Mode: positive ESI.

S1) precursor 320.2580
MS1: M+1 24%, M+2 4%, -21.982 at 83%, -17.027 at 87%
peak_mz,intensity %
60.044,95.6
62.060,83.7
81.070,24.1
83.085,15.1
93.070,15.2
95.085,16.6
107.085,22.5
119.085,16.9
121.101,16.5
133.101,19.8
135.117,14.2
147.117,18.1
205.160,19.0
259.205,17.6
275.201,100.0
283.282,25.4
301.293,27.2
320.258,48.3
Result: Lipid: NAE 18:4 (C20H33NO2, [M+H]+). tR 4.2 min. CE 30.
Assigned peaks: 320.258 precursor; 275.201 C18H27O2+ (C2H7N lost); 259.205 C18H27O+ (C2H7NO lost); 205.160 C14H21O+ (C6H13NO lost); 147.117 C11H15+ (C9H19NO2 lost); 135.117 C10H15+ (C10H19NO2 lost); 133.101 C10H13+ (C10H21NO2 lost); 121.101 C9H13+ (C11H21NO2 lost); 119.085 C9H11+; 107.085 C8H11+; 95.085 C7H11+; 93.070 C7H9+; 83.085 C6H11+; 81.070 C6H9+; 62.060 C2H8NO+; 60.044 C2H6NO+

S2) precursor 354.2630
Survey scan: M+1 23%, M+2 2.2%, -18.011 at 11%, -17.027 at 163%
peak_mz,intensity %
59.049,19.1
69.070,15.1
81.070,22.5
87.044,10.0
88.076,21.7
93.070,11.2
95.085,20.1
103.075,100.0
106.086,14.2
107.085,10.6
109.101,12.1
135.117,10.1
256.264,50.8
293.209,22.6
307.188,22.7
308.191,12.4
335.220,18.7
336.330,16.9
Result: Composition C20H36NO4+; not identified further. tR 4.2 min. CE 30.
Assigned peaks: 256.264 C16H34NO+ (C4H2O3 lost); 135.117 C10H15+; 109.101 C8H13+; 107.085 C8H11+; 103.075 C5H11O2+; 95.085 C7H11+; 93.070 C7H9+; 87.044 C4H7O2+; 81.070 C6H9+; 69.070 C5H9+; 59.049 C3H7O+

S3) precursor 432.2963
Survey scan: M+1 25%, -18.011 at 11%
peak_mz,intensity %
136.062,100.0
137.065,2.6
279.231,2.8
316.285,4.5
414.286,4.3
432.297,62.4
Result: Ion C23H38N5O3+, likely [M+H]+ of C23H37N5O3; structure open. tR 4.2 min. CE 30.
Possible structures for C23H37N5O3 [M+H]+ (probability): 8% O=C(O)CCCCCCCCCCCCCCCCC(=O)Nc1ncnc2nc[nH]c12 (in silico); 6% 10-(6-aminopurin-9-yl)-8-oxooctadecanoic acid, CCCCCCCCC(CC(=O)CCCCCCC(=O)O)n1cnc2c(N)ncnc21; 4% 9-(6-aminopurin-9-yl)-8-oxooctadecanoic acid, CCCCCCCCCC(C(=O)CCCCCCC(=O)O)n1cnc2c(N)ncnc21; 82% none of these
Assigned peaks: 432.297 precursor; 414.286 C23H36N5O2+ (H2O lost); 136.062 C5H6N5+

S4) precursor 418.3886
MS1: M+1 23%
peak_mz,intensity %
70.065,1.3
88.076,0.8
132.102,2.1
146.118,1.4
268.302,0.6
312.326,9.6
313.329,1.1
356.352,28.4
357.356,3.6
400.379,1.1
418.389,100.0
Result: Composition C24H52NO4+; not identified further. tR 4.2 min. CE 30.
Assigned peaks: 418.389 precursor; 356.352 C22H46NO2+ (C2H6O2 lost); 312.326 C20H42NO+ (C4H10O3 lost); 146.118 C7H16NO2+; 132.102 C6H14NO2+; 70.065 C4H8N+

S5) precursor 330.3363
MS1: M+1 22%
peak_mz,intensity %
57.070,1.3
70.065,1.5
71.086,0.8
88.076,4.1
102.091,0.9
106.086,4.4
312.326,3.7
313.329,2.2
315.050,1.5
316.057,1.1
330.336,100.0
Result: Composition C20H44NO2+; not identified further. tR 4.2 min. CE 30.
Assigned peaks: 330.336 precursor; 312.326 C20H42NO+ (H2O lost); 71.086 C5H11+; 57.070 C4H9+

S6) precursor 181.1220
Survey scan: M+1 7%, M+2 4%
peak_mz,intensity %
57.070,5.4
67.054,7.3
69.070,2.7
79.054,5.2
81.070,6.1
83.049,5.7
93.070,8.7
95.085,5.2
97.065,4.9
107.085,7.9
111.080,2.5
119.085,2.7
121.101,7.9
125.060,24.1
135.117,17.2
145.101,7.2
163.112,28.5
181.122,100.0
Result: Composition C11H17O2+; not identified further. tR 4.2 min. CE 30.
Assigned peaks: 181.122 precursor; 163.112 C11H15O+ (H2O lost); 145.101 C11H13+ (2 H2O lost); 135.117 C10H15+ (CH2O2 lost); 125.060 C7H9O2+ (C4H8 lost); 121.101 C9H13+ (C2H4O2 lost); 119.085 C9H11+ (C2H6O2 lost); 111.080 C7H11O+ (C4H6O lost); 107.085 C8H11+ (C3H6O2 lost); 97.065 C6H9O+ (C5H8O lost); 95.085 C7H11+ (C4H6O2 lost); 93.070 C7H9+ (C4H8O2 lost); 83.049 C5H7O+ (C6H10O lost); 81.070 C6H9+ (C5H8O2 lost); 79.054 C6H7+ (C5H10O2 lost); 69.070 C5H9+ (C6H8O2 lost); 67.054 C5H7+ (C6H10O2 lost); 57.070 C4H9+ (C7H8O2 lost)

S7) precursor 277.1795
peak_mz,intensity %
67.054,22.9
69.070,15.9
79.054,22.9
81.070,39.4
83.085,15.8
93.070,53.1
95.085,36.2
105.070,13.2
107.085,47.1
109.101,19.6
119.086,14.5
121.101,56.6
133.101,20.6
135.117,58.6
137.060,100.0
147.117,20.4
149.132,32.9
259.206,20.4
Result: Composition C17H25O3+; not identified further. tR 4.2 min. CE 30.
Possible structures for C17H24O3 [M+H]+ (probability): 31% shogaol, CCCCCC=CC(=O)CCc1ccc(O)c(OC)c1; 69% none of these
Assigned peaks: 149.132 C11H17+ (C6H8O3 lost); 147.117 C11H15+ (C6H10O3 lost); 137.060 C8H9O2+ (C9H16O lost); 135.117 C10H15+ (C7H10O3 lost); 133.101 C10H13+ (C7H12O3 lost); 121.101 C9H13+ (C8H12O3 lost); 119.086 C9H11+ (C8H14O3 lost); 109.101 C8H13+ (C9H12O3 lost); 107.085 C8H11+ (C9H14O3 lost); 105.070 C8H9+ (C9H16O3 lost); 95.085 C7H11+ (C10H14O3 lost); 93.070 C7H9+ (C10H16O3 lost); 83.085 C6H11+ (C11H14O3 lost); 81.070 C6H9+ (C11H16O3 lost); 79.054 C6H7+ (C11H18O3 lost); 69.070 C5H9+; 67.054 C5H7+

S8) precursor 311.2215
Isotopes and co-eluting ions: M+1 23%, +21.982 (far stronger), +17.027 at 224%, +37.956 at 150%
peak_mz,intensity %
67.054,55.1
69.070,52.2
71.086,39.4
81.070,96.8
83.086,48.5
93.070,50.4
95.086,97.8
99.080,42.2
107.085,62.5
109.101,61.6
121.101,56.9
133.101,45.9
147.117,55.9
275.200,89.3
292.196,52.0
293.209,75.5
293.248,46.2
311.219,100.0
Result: No confident match or formula. tR 4.2 min. CE 30.

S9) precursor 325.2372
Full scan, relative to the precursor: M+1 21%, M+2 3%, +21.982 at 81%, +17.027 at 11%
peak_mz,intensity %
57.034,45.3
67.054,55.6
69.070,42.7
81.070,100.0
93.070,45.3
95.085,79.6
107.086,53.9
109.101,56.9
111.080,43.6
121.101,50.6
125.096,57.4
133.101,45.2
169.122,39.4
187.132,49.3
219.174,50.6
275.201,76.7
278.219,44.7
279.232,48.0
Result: Composition C19H33O4+; not identified further. tR 4.2 min. CE 30.
Assigned peaks: 279.232 C18H31O2+ (CH2O2 lost); 275.201 C18H27O2+ (CH6O2 lost); 219.174 C15H23O+ (C4H10O3 lost); 187.132 C10H19O3+ (C9H14O lost); 169.122 C10H17O2+ (C9H16O2 lost); 133.101 C10H13+ (C9H20O4 lost); 125.096 C8H13O+; 121.101 C9H13+; 111.080 C7H11O+; 109.101 C8H13+; 107.086 C8H11+; 95.085 C7H11+; 93.070 C7H9+; 81.070 C6H9+; 69.070 C5H9+; 67.054 C5H7+; 57.034 C3H5O+

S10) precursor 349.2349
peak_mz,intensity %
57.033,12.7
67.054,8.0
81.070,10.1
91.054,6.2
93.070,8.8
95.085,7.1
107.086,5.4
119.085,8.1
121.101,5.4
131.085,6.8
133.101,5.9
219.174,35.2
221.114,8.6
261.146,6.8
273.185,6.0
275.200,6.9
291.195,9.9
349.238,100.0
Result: Composition C19H34NaO4+; not identified further. Another ion of the same compound would help confirm this. tR 4.2 min. CE 30.
Assigned peaks: 349.238 precursor; 275.200 C18H27O2+ (CH7NaO2 lost); 261.146 C14H22NaO3+ (C5H12O lost); 221.114 C11H18NaO3+ (C8H16O lost); 219.174 C15H23O+ (C4H11NaO3 lost); 133.101 C10H13+; 131.085 C10H11+; 121.101 C9H13+; 119.085 C9H11+; 107.086 C8H11+; 95.085 C7H11+; 93.070 C7H9+; 91.054 C7H7+; 81.070 C6H9+; 67.054 C5H7+; 57.033 C3H5O+

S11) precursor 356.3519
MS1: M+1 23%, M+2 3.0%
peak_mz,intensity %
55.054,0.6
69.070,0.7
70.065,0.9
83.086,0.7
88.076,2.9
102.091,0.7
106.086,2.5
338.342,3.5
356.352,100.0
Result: Composition C22H46NO2+; not identified further. tR 4.2 min. CE 30.
Assigned peaks: 356.352 precursor; 338.342 C22H44NO+ (H2O lost); 106.086 C4H12NO2+; 102.091 C5H12NO+; 88.076 C4H10NO+; 83.086 C6H11+; 70.065 C4H8N+; 69.070 C5H9+; 55.054 C4H7+

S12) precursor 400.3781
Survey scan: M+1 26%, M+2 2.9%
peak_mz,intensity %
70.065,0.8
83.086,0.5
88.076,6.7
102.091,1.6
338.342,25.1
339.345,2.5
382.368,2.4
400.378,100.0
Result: Ion C24H50NO3+, likely [M+H]+ of C24H49NO3; structure open. tR 4.3 min. CE 30.
Possible structures for C24H49NO3 [M+H]+ (probability): 46% CCCCCCCCC=CCCCCCCCCN(CCO)CCOCCO; 54% none of these
Assigned peaks: 400.378 precursor; 382.368 C24H48NO2+ (H2O lost); 338.342 C22H44NO+ (C2H6O2 lost); 102.091 C5H12NO+; 88.076 C4H10NO+

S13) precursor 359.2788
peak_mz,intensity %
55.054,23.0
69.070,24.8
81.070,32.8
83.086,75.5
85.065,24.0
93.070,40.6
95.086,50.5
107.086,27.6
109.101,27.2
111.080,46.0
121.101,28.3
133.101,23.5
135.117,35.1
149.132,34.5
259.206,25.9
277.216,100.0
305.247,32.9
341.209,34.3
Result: Ion C20H39O5+, likely [M+H]+ of C20H38O5; structure open. tR 4.3 min. CE 30.
Assigned peaks: 305.247 C20H33O2+ (3 H2O lost); 277.216 C18H29O2+ (C2H10O3 lost); 259.206 C18H27O+ (C2H12O4 lost); 149.132 C11H17+; 135.117 C10H15+; 133.101 C10H13+; 121.101 C9H13+; 111.080 C7H11O+; 109.101 C8H13+; 107.086 C8H11+; 95.086 C7H11+; 93.070 C7H9+; 85.065 C5H9O+; 83.086 C6H11+; 81.070 C6H9+; 69.070 C5H9+; 55.054 C4H7+

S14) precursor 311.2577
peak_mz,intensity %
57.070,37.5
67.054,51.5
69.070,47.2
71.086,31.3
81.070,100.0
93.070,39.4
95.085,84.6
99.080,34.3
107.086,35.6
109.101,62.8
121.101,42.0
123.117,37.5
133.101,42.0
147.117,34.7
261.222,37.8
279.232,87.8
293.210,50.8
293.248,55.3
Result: Composition C19H35O3+; not identified further. tR 4.3 min. CE 30.
Assigned peaks: 293.248 C19H33O2+ (H2O lost); 279.232 C18H31O2+ (CH4O lost); 261.222 C18H29O+ (CH6O2 lost); 147.117 C11H15+ (C8H20O3 lost); 133.101 C10H13+ (C9H22O3 lost); 123.117 C9H15+ (C10H20O3 lost); 121.101 C9H13+ (C10H22O3 lost); 109.101 C8H13+; 107.086 C8H11+; 99.080 C6H11O+; 95.085 C7H11+; 93.070 C7H9+; 81.070 C6H9+; 71.086 C5H11+; 69.070 C5H9+; 67.054 C5H7+; 57.070 C4H9+

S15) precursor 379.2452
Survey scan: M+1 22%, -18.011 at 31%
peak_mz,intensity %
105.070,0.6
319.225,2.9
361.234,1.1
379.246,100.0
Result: Composition C20H36NaO5+; not identified further. tR 4.3 min. CE 30.
Assigned peaks: 379.246 precursor; 361.234 C20H34NaO4+ (H2O lost); 319.225 C18H32NaO3+ (C2H4O2 lost); 105.070 C8H9+

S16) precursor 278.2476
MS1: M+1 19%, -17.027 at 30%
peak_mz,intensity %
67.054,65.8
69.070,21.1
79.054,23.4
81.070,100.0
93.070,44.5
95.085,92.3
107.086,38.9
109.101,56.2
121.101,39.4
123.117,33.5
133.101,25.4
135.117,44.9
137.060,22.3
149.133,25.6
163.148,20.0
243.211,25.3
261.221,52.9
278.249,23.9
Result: Composition C18H32NO+; not identified further. tR 4.3 min. CE 30.
Assigned peaks: 278.249 precursor; 261.221 C18H29O+ (NH3 lost); 243.211 C18H27+ (H2O + NH3 lost); 163.148 C12H19+ (C6H13NO lost); 149.133 C11H17+ (C7H15NO lost); 135.117 C10H15+ (C8H17NO lost); 133.101 C10H13+ (C8H19NO lost); 123.117 C9H15+ (C9H17NO lost); 121.101 C9H13+ (C9H19NO lost); 109.101 C8H13+ (C10H19NO lost); 107.086 C8H11+ (C10H21NO lost); 95.085 C7H11+ (C11H21NO lost); 93.070 C7H9+ (C11H23NO lost); 81.070 C6H9+ (C12H23NO lost); 79.054 C6H7+ (C12H25NO lost); 69.070 C5H9+; 67.054 C5H7+

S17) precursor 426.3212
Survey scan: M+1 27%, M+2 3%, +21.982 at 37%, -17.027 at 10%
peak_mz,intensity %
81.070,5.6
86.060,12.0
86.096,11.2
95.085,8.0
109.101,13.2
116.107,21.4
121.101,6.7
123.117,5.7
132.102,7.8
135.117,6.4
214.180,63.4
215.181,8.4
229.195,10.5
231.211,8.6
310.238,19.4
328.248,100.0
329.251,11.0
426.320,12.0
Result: Best ion formula, uncertain: C24H44NO5+. tR 4.3 min. CE 30.
Assigned peaks: 426.320 precursor; 328.248 C18H34NO4+ (C6H10O lost); 310.238 C18H32NO3+ (C6H12O2 lost); 231.211 C17H27+ (C7H17NO5 lost); 229.195 C17H25+ (C7H19NO5 lost); 214.180 C12H24NO2+; 135.117 C10H15+; 132.102 C6H14NO2+; 123.117 C9H15+; 121.101 C9H13+; 116.107 C6H14NO+; 109.101 C8H13+; 95.085 C7H11+; 86.096 C5H12N+; 86.060 C4H8NO+; 81.070 C6H9+

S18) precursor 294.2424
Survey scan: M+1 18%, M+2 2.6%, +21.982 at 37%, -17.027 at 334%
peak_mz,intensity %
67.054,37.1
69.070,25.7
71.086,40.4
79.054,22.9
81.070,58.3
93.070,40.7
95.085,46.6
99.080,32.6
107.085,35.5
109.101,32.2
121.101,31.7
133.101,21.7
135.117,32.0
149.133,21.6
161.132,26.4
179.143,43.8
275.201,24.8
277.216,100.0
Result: Composition C18H32NO2+; not identified further. May be an in-source fragment. tR 4.3 min. CE 30.
Assigned peaks: 277.216 C18H29O2+ (NH3 lost); 179.143 C12H19O+ (C6H13NO lost); 161.132 C12H17+ (C6H15NO2 lost); 149.133 C11H17+ (C7H15NO2 lost); 135.117 C10H15+ (C8H17NO2 lost); 133.101 C10H13+ (C8H19NO2 lost); 121.101 C9H13+ (C9H19NO2 lost); 109.101 C8H13+ (C10H19NO2 lost); 107.085 C8H11+ (C10H21NO2 lost); 99.080 C6H11O+ (C12H21NO lost); 95.085 C7H11+ (C11H21NO2 lost); 93.070 C7H9+; 81.070 C6H9+; 79.054 C6H7+; 71.086 C5H11+; 69.070 C5H9+; 67.054 C5H7+

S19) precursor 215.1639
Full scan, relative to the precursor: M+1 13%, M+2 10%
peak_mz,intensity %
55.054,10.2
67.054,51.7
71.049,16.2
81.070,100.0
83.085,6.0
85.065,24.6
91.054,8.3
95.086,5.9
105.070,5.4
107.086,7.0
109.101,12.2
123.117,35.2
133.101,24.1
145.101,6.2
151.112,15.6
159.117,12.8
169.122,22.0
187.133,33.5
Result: Composition C12H23O3+; not identified further. tR 4.4 min. CE 30.
Assigned peaks: 187.133 C10H19O3+ (C2H4 lost); 169.122 C10H17O2+ (C2H6O lost); 151.112 C10H15O+ (C2H8O2 lost); 145.101 C11H13+ (CH10O3 lost); 133.101 C10H13+ (C2H10O3 lost); 123.117 C9H15+ (C3H8O3 lost); 109.101 C8H13+ (C4H10O3 lost); 107.086 C8H11+ (C4H12O3 lost); 105.070 C8H9+ (C4H14O3 lost); 95.086 C7H11+ (C5H12O3 lost); 91.054 C7H7+ (C5H16O3 lost); 85.065 C5H9O+ (C7H14O2 lost); 83.085 C6H11+ (C6H12O3 lost); 81.070 C6H9+ (C6H14O3 lost); 71.049 C4H7O+ (C8H16O2 lost); 67.054 C5H7+ (C7H16O3 lost); 55.054 C4H7+ (C8H16O3 lost)

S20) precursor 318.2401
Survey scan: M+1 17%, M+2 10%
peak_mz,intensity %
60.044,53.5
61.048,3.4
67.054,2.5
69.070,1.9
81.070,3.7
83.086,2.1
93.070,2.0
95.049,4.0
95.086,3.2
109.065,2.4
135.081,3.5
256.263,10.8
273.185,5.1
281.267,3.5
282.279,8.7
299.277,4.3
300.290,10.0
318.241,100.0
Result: Composition C18H33NNaO2+; not identified further. Another ion of the same compound would help confirm this. tR 4.4 min. CE 30.
Assigned peaks: 318.241 precursor; 135.081 C9H11O+ (C9H22NNaO lost); 109.065 C7H9O+; 95.086 C7H11+; 95.049 C6H7O+; 81.070 C6H9+; 67.054 C5H7+; 60.044 C2H6NO+

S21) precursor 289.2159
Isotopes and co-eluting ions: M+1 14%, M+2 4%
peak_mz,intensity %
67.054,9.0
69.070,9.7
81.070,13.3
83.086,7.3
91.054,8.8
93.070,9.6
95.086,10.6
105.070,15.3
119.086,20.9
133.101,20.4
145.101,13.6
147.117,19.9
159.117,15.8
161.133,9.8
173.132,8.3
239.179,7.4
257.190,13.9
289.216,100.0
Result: Composition C19H29O2+; not identified further. tR 4.4 min. CE 30.
Assigned peaks: 289.216 precursor; 257.190 C18H25O+ (CH4O lost); 239.179 C18H23+ (CH6O2 lost); 173.132 C13H17+ (C6H12O2 lost); 161.133 C12H17+ (C7H12O2 lost); 159.117 C12H15+ (C7H14O2 lost); 147.117 C11H15+ (C8H14O2 lost); 145.101 C11H13+ (C8H16O2 lost); 133.101 C10H13+ (C9H16O2 lost); 119.086 C9H11+ (C10H18O2 lost); 105.070 C8H9+ (C11H20O2 lost); 95.086 C7H11+ (C12H18O2 lost); 93.070 C7H9+ (C12H20O2 lost); 91.054 C7H7+ (C12H22O2 lost); 83.086 C6H11+; 81.070 C6H9+; 69.070 C5H9+; 67.054 C5H7+

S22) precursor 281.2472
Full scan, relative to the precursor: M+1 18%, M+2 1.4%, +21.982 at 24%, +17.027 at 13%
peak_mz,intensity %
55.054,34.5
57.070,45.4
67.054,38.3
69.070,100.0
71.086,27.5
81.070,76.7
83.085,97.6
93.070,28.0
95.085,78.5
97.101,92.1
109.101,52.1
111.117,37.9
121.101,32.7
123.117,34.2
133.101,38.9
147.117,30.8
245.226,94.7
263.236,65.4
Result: Composition C18H33O2+; not identified further. Likely class: Fatty Acyls. tR 4.4 min. CE 30.
Assigned peaks: 263.236 C18H31O+ (H2O lost); 245.226 C18H29+ (2 H2O lost); 147.117 C11H15+ (C7H18O2 lost); 133.101 C10H13+ (C8H20O2 lost); 123.117 C9H15+ (C9H18O2 lost); 121.101 C9H13+ (C9H20O2 lost); 111.117 C8H15+ (C10H18O2 lost); 109.101 C8H13+ (C10H20O2 lost); 97.101 C7H13+ (C11H20O2 lost); 95.085 C7H11+ (C11H22O2 lost); 93.070 C7H9+ (C11H24O2 lost); 83.085 C6H11+ (C12H22O2 lost); 81.070 C6H9+; 71.086 C5H11+; 69.070 C5H9+; 67.054 C5H7+; 57.070 C4H9+; 55.054 C4H7+

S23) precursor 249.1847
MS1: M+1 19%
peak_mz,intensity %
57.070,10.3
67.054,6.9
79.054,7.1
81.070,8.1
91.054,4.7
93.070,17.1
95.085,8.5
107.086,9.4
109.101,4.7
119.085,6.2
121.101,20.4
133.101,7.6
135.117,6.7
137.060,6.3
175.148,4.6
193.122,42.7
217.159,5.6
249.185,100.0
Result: Composition C16H25O2+; not identified further. tR 4.4 min. CE 30.
Assigned peaks: 249.185 precursor; 217.159 C15H21O+ (CH4O lost); 193.122 C12H17O2+ (C4H8 lost); 175.148 C13H19+ (C3H6O2 lost); 137.060 C8H9O2+ (C8H16 lost); 135.117 C10H15+ (C6H10O2 lost); 133.101 C10H13+ (C6H12O2 lost); 121.101 C9H13+ (C7H12O2 lost); 119.085 C9H11+ (C7H14O2 lost); 109.101 C8H13+ (C8H12O2 lost); 107.086 C8H11+ (C8H14O2 lost); 95.085 C7H11+ (C9H14O2 lost); 93.070 C7H9+ (C9H16O2 lost); 91.054 C7H7+ (C9H18O2 lost); 81.070 C6H9+ (C10H16O2 lost); 79.054 C6H7+ (C10H18O2 lost); 67.054 C5H7+ (C11H18O2 lost); 57.070 C4H9+ (C12H16O2 lost)

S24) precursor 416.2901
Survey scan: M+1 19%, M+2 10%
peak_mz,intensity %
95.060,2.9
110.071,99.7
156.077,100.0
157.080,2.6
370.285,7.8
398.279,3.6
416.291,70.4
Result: Ion C24H38N3O3+, likely [M+H]+ of C24H37N3O3; structure open. Likely class: Carboxylic acids and derivatives. tR 4.4 min. CE 30.
Assigned peaks: 416.291 precursor; 370.285 C23H36N3O+ (CH2O2 lost); 156.077 C6H10N3O2+; 110.071 C5H8N3+

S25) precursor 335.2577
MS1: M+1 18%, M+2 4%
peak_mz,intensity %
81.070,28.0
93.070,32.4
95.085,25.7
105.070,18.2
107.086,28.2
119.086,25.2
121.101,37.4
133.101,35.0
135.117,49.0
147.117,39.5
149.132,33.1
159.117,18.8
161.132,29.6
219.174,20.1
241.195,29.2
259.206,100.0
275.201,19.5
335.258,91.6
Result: Composition C21H35O3+; not identified further. tR 4.4 min. CE 30.
Assigned peaks: 335.258 precursor; 275.201 C18H27O2+ (C3H8O lost); 259.206 C18H27O+ (C3H8O2 lost); 241.195 C18H25+ (C3H10O3 lost); 219.174 C15H23O+ (C6H12O2 lost); 161.132 C12H17+ (C9H18O3 lost); 159.117 C12H15+ (C9H20O3 lost); 149.132 C11H17+ (C10H18O3 lost); 147.117 C11H15+ (C10H20O3 lost); 135.117 C10H15+; 133.101 C10H13+; 121.101 C9H13+; 119.086 C9H11+; 107.086 C8H11+; 105.070 C8H9+; 95.085 C7H11+; 93.070 C7H9+; 81.070 C6H9+

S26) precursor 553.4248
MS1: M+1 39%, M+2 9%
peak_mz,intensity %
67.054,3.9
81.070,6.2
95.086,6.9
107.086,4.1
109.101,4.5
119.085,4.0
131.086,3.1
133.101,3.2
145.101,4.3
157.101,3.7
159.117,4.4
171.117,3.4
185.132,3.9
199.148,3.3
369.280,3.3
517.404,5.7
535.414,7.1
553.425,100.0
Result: Best ion formula, uncertain: C36H57O4+. tR 4.5 min. CE 30.
Assigned peaks: 553.425 precursor; 535.414 C36H55O3+ (H2O lost); 517.404 C36H53O2+ (2 H2O lost); 369.280 C25H37O2+ (C11H20O2 lost); 199.148 C15H19+; 185.132 C14H17+; 171.117 C13H15+; 159.117 C12H15+; 157.101 C12H13+; 145.101 C11H13+; 133.101 C10H13+; 131.086 C10H11+; 119.085 C9H11+; 109.101 C8H13+; 107.086 C8H11+; 95.086 C7H11+; 81.070 C6H9+; 67.054 C5H7+

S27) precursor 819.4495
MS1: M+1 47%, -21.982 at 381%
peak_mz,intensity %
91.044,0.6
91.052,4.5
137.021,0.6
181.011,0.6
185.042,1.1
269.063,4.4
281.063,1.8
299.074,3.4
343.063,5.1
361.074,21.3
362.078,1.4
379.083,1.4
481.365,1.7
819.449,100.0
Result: Ion C42H68NaO14+, likely [M+Na]+ of C42H68O14; structure open. Likely class: Prenol lipids. tR 4.5 min. CE 30.
Possible structures for C42H68O14 [M+Na]+ (probability): 47% Soyasaponin III, CC1(C)CC(O)C2(C)CCC3(C)C(=CCC4C5(C)CCC(OC6OC(C(=O)O)C(O)C(O)C6OC6OC(CO)C(O)C(O)C6O)C(C)(CO)C5CCC43C)C2C1; 5% CC1(C)CCC2(CO)C(O)CC3(C)C(=CCC4C5(C)CCC(OC6OC(C(=O)O)C(O)C(O)C6OC6OC(CO)C(O)C(O)C6O)C(C)(C)C5CCC43C)C2C1; 4% CC1(C)CCC2(C(=O)O)CCC3(C)C(CCC4C5(C)CCCC(C)(OC6OC(C(=O)O)C(O)C(O)C6OC6OC(CO)C(O)C(O)C6O)C5CCC43C)C2(C)C1; 44% none of these
Assigned peaks: 819.449 precursor; 481.365 C30H50NaO3+; 379.083 C12H20NaO12+; 361.074 C12H18NaO11+; 343.063 C12H16NaO10+; 299.074 C11H16NaO8+; 281.063 C11H14NaO7+; 269.063 C10H14NaO7+; 185.042 C6H10NaO5+

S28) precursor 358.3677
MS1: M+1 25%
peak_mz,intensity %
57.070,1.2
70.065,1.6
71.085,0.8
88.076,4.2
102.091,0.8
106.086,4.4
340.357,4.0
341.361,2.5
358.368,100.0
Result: Composition C22H48NO2+; not identified further. tR 4.5 min. CE 30.
Assigned peaks: 358.368 precursor; 340.357 C22H46NO+ (H2O lost); 71.085 C5H11+; 57.070 C4H9+

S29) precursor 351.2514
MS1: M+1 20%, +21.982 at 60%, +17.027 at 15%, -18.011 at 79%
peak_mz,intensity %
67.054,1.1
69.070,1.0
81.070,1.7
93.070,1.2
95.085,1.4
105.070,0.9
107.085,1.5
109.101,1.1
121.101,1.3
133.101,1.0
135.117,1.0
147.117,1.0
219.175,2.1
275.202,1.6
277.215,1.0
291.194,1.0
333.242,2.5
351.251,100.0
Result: Not annotated. tR 4.5 min. CE 30.

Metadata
Sample origin: Medicago sativa (alfalfa silage)
Acquired on: Thermo Orbitrap Exploris 120
Treatment: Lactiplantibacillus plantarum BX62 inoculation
Material: alfalfa silage
Method: positive mode
Sample metadata: chromatography: Reversed phase; Phenomenex Kinetex HILIC (50 x 2.1 mm, 2.6 μm); factor: BX62 inoculation
Dataset: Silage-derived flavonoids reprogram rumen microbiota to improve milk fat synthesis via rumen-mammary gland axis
